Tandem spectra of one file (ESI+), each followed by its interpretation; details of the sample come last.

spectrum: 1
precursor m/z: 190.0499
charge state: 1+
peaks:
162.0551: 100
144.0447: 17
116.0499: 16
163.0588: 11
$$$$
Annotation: Ion formula C10H8NO3+; adduct and structure open. Class: Quinolines and derivatives. Retention time: 1.1 min.
Peak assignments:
- 116.0499: C8H6N+ (C2H2O3 lost)
- 144.0447: C9H6NO+ (CH2O2 lost)
- 162.0551: C9H8NO2+ (CO lost)

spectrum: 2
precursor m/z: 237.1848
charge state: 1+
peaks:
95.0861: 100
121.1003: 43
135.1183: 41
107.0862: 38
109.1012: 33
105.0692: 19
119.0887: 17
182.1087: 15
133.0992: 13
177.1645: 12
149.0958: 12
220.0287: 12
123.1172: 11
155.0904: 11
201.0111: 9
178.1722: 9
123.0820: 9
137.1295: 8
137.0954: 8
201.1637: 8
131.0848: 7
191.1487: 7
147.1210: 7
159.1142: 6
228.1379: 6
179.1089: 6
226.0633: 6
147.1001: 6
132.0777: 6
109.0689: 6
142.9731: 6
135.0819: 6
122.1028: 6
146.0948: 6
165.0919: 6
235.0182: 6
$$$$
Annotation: Ion formula C15H25O2+; adduct and structure open. Retention time: 3.4 min.
Peak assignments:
- 95.0861: C7H11+
- 105.0692: C8H9+
- 107.0862: C8H11+
- 109.1012: C8H13+
- 121.1003: C9H13+
- 123.1172: C9H15+
- 137.0954: C9H13O+
- 149.0958: C10H13O+ (C5H12O lost)
- 165.0919: C10H13O2+ (C5H12 lost)
- 177.1645: C13H21+ (C2H4O2 lost)
- 201.1637: C15H21+ (2 H2O lost)

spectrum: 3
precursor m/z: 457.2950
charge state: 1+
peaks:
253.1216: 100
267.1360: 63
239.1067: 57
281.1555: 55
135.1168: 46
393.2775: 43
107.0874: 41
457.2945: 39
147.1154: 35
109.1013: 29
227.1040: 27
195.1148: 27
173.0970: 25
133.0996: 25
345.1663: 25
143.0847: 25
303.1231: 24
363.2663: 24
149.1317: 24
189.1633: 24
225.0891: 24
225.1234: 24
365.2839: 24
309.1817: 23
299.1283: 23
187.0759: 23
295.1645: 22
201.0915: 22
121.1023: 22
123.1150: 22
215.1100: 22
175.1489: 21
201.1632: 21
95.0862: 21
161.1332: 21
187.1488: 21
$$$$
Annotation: Ion formula C28H41O5+; adduct and structure open. Retention time: 6.0 min.
Peak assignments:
- 95.0862: C7H11+
- 109.1013: C8H13+
- 135.1168: C10H15+
- 143.0847: C11H11+
- 149.1317: C11H17+
- 161.1332: C12H17+
- 175.1489: C13H19+
- 187.0759: C12H11O2+
- 187.1488: C14H19+
- 189.1633: C14H21+
- 201.0915: C13H13O2+
- 201.1632: C15H21+
- 239.1067: C16H15O2+
- 253.1216: C17H17O2+
- 299.1283: C18H19O4+
- 303.1231: C17H19O5+
- 363.2663: C26H35O+ (C2H6O4 lost)
- 365.2839: C26H37O+ (C2H4O4 lost)
- 393.2775: C27H37O2+ (CH2O2 + H2O lost)
- 457.2945: C28H41O5+ (precursor)

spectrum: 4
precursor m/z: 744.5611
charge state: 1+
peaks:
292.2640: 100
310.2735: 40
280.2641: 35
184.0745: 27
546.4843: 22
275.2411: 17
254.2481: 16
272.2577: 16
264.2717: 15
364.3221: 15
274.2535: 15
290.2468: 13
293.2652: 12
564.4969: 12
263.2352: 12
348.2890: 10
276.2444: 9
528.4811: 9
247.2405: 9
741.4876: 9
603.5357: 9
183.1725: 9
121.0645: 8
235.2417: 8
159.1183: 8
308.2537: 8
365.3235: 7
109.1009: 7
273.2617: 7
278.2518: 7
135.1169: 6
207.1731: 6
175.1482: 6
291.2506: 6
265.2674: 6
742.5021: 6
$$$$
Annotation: Ion formula C41H78NO10+; adduct and structure open. Class: Sphingolipids. Retention time: 8.2 min.
Peak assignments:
- 109.1009: C8H13+
- 121.0645: C8H9O+
- 135.1169: C10H15+
- 175.1482: C13H19+
- 207.1731: C14H23O+
- 235.2417: C17H31+
- 247.2405: C18H31+
- 254.2481: C16H32NO+
- 272.2577: C16H34NO2+
- 274.2535: C19H32N+
- 280.2641: C18H34NO+
- 290.2468: C19H32NO+
- 292.2640: C19H34NO+
- 310.2735: C19H36NO2+
- 348.2890: C22H38NO2+
- 364.3221: C23H42NO2+
- 564.4969: C35H66NO4+
- 603.5357: C39H71O4+

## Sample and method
Organism or sample type: Atta texana
Acquired on: maXis
Study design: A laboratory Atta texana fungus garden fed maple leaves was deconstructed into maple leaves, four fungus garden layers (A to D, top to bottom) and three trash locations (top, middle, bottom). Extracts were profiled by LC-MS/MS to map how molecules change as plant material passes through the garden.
Setting: fungus garden layer D
Material: fungus garden
Extract: dichloromethane-methanol (2:1)
Method: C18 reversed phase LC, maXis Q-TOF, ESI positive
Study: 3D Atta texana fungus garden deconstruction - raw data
Keywords: Atta texana, Fungus-growing Atta texana
